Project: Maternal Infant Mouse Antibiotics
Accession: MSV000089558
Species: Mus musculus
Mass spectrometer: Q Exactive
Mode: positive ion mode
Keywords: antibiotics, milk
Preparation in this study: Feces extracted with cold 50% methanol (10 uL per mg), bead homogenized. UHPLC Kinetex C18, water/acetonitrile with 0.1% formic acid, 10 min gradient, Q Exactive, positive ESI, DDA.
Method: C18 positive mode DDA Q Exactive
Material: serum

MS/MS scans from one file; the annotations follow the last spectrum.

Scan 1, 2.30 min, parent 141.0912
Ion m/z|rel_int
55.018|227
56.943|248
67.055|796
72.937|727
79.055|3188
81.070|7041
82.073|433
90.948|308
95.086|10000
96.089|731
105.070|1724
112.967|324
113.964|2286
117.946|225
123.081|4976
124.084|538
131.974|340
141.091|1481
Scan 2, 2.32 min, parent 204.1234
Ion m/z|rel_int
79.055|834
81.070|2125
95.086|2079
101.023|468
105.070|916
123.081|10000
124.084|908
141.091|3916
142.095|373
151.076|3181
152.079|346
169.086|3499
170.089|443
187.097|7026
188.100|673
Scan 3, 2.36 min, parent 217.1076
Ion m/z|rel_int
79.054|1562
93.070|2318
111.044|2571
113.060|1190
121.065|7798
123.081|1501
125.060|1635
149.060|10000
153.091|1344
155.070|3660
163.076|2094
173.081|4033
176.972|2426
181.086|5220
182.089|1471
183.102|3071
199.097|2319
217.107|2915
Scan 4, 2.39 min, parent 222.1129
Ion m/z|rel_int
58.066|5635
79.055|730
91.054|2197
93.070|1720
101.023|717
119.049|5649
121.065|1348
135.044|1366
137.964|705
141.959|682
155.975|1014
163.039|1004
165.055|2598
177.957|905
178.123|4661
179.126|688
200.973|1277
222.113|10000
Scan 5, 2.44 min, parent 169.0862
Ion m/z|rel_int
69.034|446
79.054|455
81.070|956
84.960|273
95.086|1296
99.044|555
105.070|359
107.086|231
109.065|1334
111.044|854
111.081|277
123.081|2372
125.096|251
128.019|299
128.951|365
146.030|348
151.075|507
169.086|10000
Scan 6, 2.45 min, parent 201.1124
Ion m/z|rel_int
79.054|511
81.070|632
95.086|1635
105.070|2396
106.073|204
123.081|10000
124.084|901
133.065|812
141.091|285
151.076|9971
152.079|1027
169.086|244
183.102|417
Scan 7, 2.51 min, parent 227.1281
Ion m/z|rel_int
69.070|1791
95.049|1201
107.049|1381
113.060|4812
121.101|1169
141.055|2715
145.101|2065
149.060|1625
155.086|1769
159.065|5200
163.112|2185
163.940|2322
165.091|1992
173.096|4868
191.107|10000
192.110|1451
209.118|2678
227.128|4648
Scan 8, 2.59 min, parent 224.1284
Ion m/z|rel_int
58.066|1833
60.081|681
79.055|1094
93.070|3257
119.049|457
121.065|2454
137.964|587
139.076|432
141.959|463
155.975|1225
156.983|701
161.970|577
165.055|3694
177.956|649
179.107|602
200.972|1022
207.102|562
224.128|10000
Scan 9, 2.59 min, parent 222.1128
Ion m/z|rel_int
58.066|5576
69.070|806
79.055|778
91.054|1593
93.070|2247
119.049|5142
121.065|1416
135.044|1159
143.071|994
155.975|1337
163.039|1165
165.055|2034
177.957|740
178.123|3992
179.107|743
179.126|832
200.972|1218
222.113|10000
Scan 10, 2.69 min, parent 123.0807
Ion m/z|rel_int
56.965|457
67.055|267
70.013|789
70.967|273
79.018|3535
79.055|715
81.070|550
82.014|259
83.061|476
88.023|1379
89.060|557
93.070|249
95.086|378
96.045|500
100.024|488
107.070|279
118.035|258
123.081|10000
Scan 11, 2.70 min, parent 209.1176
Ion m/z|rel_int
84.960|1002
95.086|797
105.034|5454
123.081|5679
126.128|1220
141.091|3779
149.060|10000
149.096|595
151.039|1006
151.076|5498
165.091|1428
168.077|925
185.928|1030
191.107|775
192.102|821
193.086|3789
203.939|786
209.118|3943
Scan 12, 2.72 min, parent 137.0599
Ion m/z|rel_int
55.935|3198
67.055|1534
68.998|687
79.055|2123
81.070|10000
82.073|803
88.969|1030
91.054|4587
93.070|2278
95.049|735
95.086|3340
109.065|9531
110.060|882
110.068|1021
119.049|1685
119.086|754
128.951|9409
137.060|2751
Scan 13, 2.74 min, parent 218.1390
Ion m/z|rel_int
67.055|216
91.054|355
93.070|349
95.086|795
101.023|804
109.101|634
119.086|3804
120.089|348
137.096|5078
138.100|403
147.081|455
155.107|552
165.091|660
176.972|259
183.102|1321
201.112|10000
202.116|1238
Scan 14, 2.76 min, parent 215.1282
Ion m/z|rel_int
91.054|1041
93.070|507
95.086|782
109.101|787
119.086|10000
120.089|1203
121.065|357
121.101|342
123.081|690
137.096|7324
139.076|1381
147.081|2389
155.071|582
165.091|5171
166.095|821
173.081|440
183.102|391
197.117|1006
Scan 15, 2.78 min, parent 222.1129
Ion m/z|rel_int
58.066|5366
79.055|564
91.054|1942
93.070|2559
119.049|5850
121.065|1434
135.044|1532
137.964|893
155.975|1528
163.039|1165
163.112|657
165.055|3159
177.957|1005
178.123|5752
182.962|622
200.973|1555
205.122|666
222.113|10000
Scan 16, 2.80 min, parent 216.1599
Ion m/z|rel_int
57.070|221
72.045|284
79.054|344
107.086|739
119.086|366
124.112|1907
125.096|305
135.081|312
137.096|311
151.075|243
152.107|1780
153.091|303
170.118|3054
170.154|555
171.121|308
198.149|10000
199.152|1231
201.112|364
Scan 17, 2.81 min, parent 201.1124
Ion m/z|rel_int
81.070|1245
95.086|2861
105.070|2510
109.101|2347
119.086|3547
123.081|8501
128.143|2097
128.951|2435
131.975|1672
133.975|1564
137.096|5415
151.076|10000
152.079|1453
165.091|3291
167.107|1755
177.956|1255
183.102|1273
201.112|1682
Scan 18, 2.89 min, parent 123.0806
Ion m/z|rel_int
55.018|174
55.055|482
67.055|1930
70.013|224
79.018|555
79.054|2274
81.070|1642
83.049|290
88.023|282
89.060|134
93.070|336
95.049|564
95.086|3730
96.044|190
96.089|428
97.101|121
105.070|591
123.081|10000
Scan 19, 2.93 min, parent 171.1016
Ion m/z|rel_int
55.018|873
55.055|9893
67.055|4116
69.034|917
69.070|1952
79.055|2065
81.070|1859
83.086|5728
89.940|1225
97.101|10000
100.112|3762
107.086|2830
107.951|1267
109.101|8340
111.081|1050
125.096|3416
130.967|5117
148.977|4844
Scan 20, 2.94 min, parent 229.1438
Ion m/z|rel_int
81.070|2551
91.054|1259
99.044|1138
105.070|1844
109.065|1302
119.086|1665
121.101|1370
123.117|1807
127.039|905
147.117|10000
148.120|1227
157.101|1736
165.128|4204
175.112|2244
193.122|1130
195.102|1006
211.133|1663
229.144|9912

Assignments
1 (141.0912): The ion is C8H13O2+.
Annotated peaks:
67.055: C5H7+ (C3H6O2 lost)
79.055: C6H7+ (C2H6O2 lost)
81.070: C6H9+ (C2H4O2 lost)
95.086: C7H11+ (CH2O2 lost)
105.070: C8H9+ (2 H2O lost)
123.081: C8H11O+ (H2O lost)
141.091: C8H13O2+ (precursor)
2 (204.1234): The ion is C9H18NO4+.
Annotated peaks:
79.055: C6H7+
81.070: C6H9+
95.086: C7H11+
101.023: C4H5O3+
105.070: C8H9+ (CH9NO4 lost)
123.081: C8H11O+ (CH7NO3 lost)
141.091: C8H13O2+ (CH5NO2 lost)
151.076: C9H11O2+ (2 H2O + NH3 lost)
169.086: C9H13O3+ (H2O + NH3 lost)
187.097: C9H15O4+ (NH3 lost)
3 (217.1076): The ion is C10H17O5+. Estimated probability 0.96.
Annotated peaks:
79.054: C6H7+
93.070: C7H9+
111.044: C6H7O2+
113.060: C6H9O2+
121.065: C8H9O+ (C2H8O4 lost)
123.081: C8H11O+ (C2H6O4 lost)
125.060: C7H9O2+ (C3H8O3 lost)
149.060: C9H9O2+ (CH8O3 lost)
153.091: C9H13O2+ (CH2O2 + H2O lost)
155.070: C8H11O3+ (C2H6O2 lost)
163.076: C10H11O2+ (3 H2O lost)
173.081: C8H13O4+ (C2H4O lost)
181.086: C10H13O3+ (2 H2O lost)
199.097: C10H15O4+ (H2O lost)
217.107: C10H17O5+ (precursor)
4 (222.1129): The ion is C12H16NO3+.
Annotated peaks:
58.066: C3H8N+
79.055: C6H7+
91.054: C7H7+
93.070: C7H9+
101.023: C4H5O3+
119.049: C8H7O+
121.065: C8H9O+
135.044: C8H7O2+ (C4H9NO lost)
163.039: C9H7O3+ (C3H9N lost)
165.055: C9H9O3+ (C3H7N lost)
178.123: C11H16NO+ (CO2 lost)
222.113: C12H16NO3+ (precursor)
5 (169.0862): The ion is C9H13O3+.
Annotated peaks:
69.034: C4H5O+
79.054: C6H7+ (C3H6O3 lost)
81.070: C6H9+ (C3H4O3 lost)
95.086: C7H11+ (C2H2O3 lost)
99.044: C5H7O2+ (C4H6O lost)
105.070: C8H9+ (CH2O2 + H2O lost)
107.086: C8H11+ (CH2O3 lost)
109.065: C7H9O+ (C2H4O2 lost)
111.044: C6H7O2+ (C3H6O lost)
111.081: C7H11O+ (C2H2O2 lost)
123.081: C8H11O+ (CH2O2 lost)
125.096: C8H13O+ (CO2 lost)
151.075: C9H11O2+ (H2O lost)
169.086: C9H13O3+ (precursor)
6 (201.1124): The ion is C10H17O4+. Estimated probability 1.00.
Annotated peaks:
79.054: C6H7+
81.070: C6H9+
95.086: C7H11+
105.070: C8H9+ (C2H8O4 lost)
123.081: C8H11O+ (C2H6O3 lost)
133.065: C9H9O+ (CH8O3 lost)
151.076: C9H11O2+ (CH6O2 lost)
183.102: C10H15O3+ (H2O lost)
7 (227.1281): The ion is C12H19O4+. Estimated probability 1.00.
Annotated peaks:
69.070: C5H9+
95.049: C6H7O+
107.049: C7H7O+
113.060: C6H9O2+
121.101: C9H13+
141.055: C7H9O3+ (C5H10O lost)
145.101: C11H13+ (CH6O4 lost)
149.060: C9H9O2+ (C3H10O2 lost)
155.086: C12H11+ (H8O4 lost)
159.065: C7H11O4+ (C5H8 lost)
163.112: C11H15O+ (CH2O2 + H2O lost)
165.091: C10H13O2+ (C2H6O2 lost)
173.096: C12H13O+ (3 H2O lost)
191.107: C12H15O2+ (2 H2O lost)
209.118: C12H17O3+ (H2O lost)
227.128: C12H19O4+ (precursor)
8 (224.1284): The ion is C12H18NO3+.
Annotated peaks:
58.066: C3H8N+
60.081: C3H10N+
79.055: C6H7+
93.070: C7H9+
119.049: C8H7O+
121.065: C8H9O+
139.076: C8H11O2+ (C4H7NO lost)
165.055: C9H9O3+ (C3H9N lost)
179.107: C11H15O2+ (CH3NO lost)
207.102: C12H15O3+ (NH3 lost)
224.128: C12H18NO3+ (precursor)
9 (222.1128): The ion is C12H16NO3+. Estimated probability 1.00.
Annotated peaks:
58.066: C3H8N+
69.070: C5H9+
79.055: C6H7+
91.054: C7H7+
93.070: C7H9+
119.049: C8H7O+
121.065: C8H9O+
135.044: C8H7O2+ (C4H9NO lost)
143.071: C7H11O3+ (C5H5N lost)
163.039: C9H7O3+ (C3H9N lost)
165.055: C9H9O3+ (C3H7N lost)
178.123: C11H16NO+ (CO2 lost)
179.107: C11H15O2+ (HNCO lost)
222.113: C12H16NO3+ (precursor)
10 (123.0807): C8H11O+; most likely C8H10O as [M+H]+. No structure assigned.
Annotated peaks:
67.055: C5H7+ (C3H4O lost)
79.018: C5H3O+ (C3H8 lost)
79.055: C6H7+ (C2H4O lost)
81.070: C6H9+ (C2H2O lost)
93.070: C7H9+ (CH2O lost)
95.086: C7H11+ (CO lost)
123.081: C8H11O+ (precursor)
11 (209.1176): The ion is C12H17O3+.
Annotated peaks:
95.086: C7H11+
105.034: C7H5O+
123.081: C8H11O+ (C4H6O2 lost)
141.091: C8H13O2+ (C4H4O lost)
149.060: C9H9O2+ (C3H8O lost)
149.096: C10H13O+ (C2H4O2 lost)
151.039: C8H7O3+ (C4H10 lost)
151.076: C9H11O2+ (C3H6O lost)
165.091: C10H13O2+ (C2H4O lost)
191.107: C12H15O2+ (H2O lost)
193.086: C11H13O3+ (CH4 lost)
209.118: C12H17O3+ (precursor)
12 (137.0599): The ion is C8H9O2+.
Annotated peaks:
67.055: C5H7+ (C3H2O2 lost)
68.998: C3HO2+ (C5H8 lost)
79.055: C6H7+ (C2H2O2 lost)
81.070: C6H9+ (C2O2 lost)
91.054: C7H7+ (CH2O2 lost)
93.070: C7H9+ (CO2 lost)
95.049: C6H7O+ (C2H2O lost)
109.065: C7H9O+ (CO lost)
119.049: C8H7O+ (H2O lost)
137.060: C8H9O2+ (precursor)
13 (218.1390): The ion is C10H20NO4+. Estimated probability 1.00.
Annotated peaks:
95.086: C7H11+
101.023: C4H5O3+
109.101: C8H13+
119.086: C9H11+ (CH9NO4 lost)
137.096: C9H13O+ (CH7NO3 lost)
147.081: C10H11O+ (H9NO3 lost)
155.107: C9H15O2+ (CH5NO2 lost)
165.091: C10H13O2+ (2 H2O + NH3 lost)
183.102: C10H15O3+ (H2O + NH3 lost)
201.112: C10H17O4+ (NH3 lost)
14 (215.1282): C11H19O4+; most likely C11H18O4 as [M+H]+. No structure assigned.
Annotated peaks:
91.054: C7H7+
93.070: C7H9+
95.086: C7H11+
109.101: C8H13+
119.086: C9H11+ (C2H8O4 lost)
123.081: C8H11O+ (C3H8O3 lost)
137.096: C9H13O+ (C2H6O3 lost)
139.076: C8H11O2+ (C3H8O2 lost)
147.081: C10H11O+ (CH8O3 lost)
155.071: C8H11O3+ (C3H8O lost)
165.091: C10H13O2+ (CH6O2 lost)
173.081: C8H13O4+ (C3H6 lost)
197.117: C11H17O3+ (H2O lost)
15 (222.1129): The ion is C12H16NO3+. Estimated probability 1.00.
Annotated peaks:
58.066: C3H8N+
79.055: C6H7+
91.054: C7H7+
93.070: C7H9+
119.049: C8H7O+
121.065: C8H9O+
135.044: C8H7O2+ (C4H9NO lost)
163.039: C9H7O3+ (C3H9N lost)
163.112: C11H15O+ (CHNO2 lost)
165.055: C9H9O3+ (C3H7N lost)
178.123: C11H16NO+ (CO2 lost)
222.113: C12H16NO3+ (precursor)
16 (216.1599): C11H22NO3+; most likely C11H21NO3 as [M+H]+. No structure assigned.
Ranked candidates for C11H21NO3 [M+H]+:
9-(ethylamino)-9-oxononanoic acid, CCNC(=O)CCCCCCCC(=O)O (in silico): 0.08
CN(C)C(=O)CCCCCCCC(=O)O (in silico): 0.04
none of these: 0.88
Annotated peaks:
107.086: C8H11+
124.112: C8H14N+ (C3H8O3 lost)
152.107: C9H14NO+ (C2H8O2 lost)
170.118: C9H16NO2+ (C2H6O lost)
170.154: C10H20NO+ (CH2O2 lost)
198.149: C11H20NO2+ (H2O lost)
17 (201.1124): The ion is C10H17O4+. Estimated probability 1.00.
Annotated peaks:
81.070: C6H9+
95.086: C7H11+
105.070: C8H9+ (C2H8O4 lost)
109.101: C8H13+ (C2H4O4 lost)
119.086: C9H11+ (CH6O4 lost)
123.081: C8H11O+ (C2H6O3 lost)
137.096: C9H13O+ (CH2O2 + H2O lost)
151.076: C9H11O2+ (CH6O2 lost)
165.091: C10H13O2+ (2 H2O lost)
183.102: C10H15O3+ (H2O lost)
201.112: C10H17O4+ (precursor)
18 (123.0806): The ion is C8H11O+. Estimated probability 1.00.
Annotated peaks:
55.018: C3H3O+ (C5H8 lost)
55.055: C4H7+ (C4H4O lost)
67.055: C5H7+ (C3H4O lost)
79.018: C5H3O+ (C3H8 lost)
79.054: C6H7+ (C2H4O lost)
81.070: C6H9+ (C2H2O lost)
83.049: C5H7O+ (C3H4 lost)
93.070: C7H9+ (CH2O lost)
95.049: C6H7O+ (C2H4 lost)
95.086: C7H11+ (CO lost)
105.070: C8H9+ (H2O lost)
123.081: C8H11O+ (precursor)
19 (171.1016): The ion is C9H15O3+.
Annotated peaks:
55.018: C3H3O+
55.055: C4H7+
67.055: C5H7+
69.034: C4H5O+
69.070: C5H9+
79.055: C6H7+ (C3H8O3 lost)
81.070: C6H9+ (C3H6O3 lost)
83.086: C6H11+ (C3H4O3 lost)
97.101: C7H13+ (C2H2O3 lost)
107.086: C8H11+ (CH2O2 + H2O lost)
109.101: C8H13+ (CH2O3 lost)
111.081: C7H11O+ (C2H4O2 lost)
125.096: C8H13O+ (CH2O2 lost)
20 (229.1438): Level 3: C12H20O4 | [M+H]+ | FA 12:2;O2 or isomer.
Annotated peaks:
81.070: C6H9+
91.054: C7H7+
105.070: C8H9+
109.065: C7H9O+
119.086: C9H11+
121.101: C9H13+
123.117: C9H15+
147.117: C11H15+ (CH6O4 lost)
157.101: C12H13+ (H8O4 lost)
165.128: C11H17O+ (CH2O2 + H2O lost)
175.112: C12H15O+ (3 H2O lost)
193.122: C12H17O2+ (2 H2O lost)
229.144: C12H21O4+ (precursor)
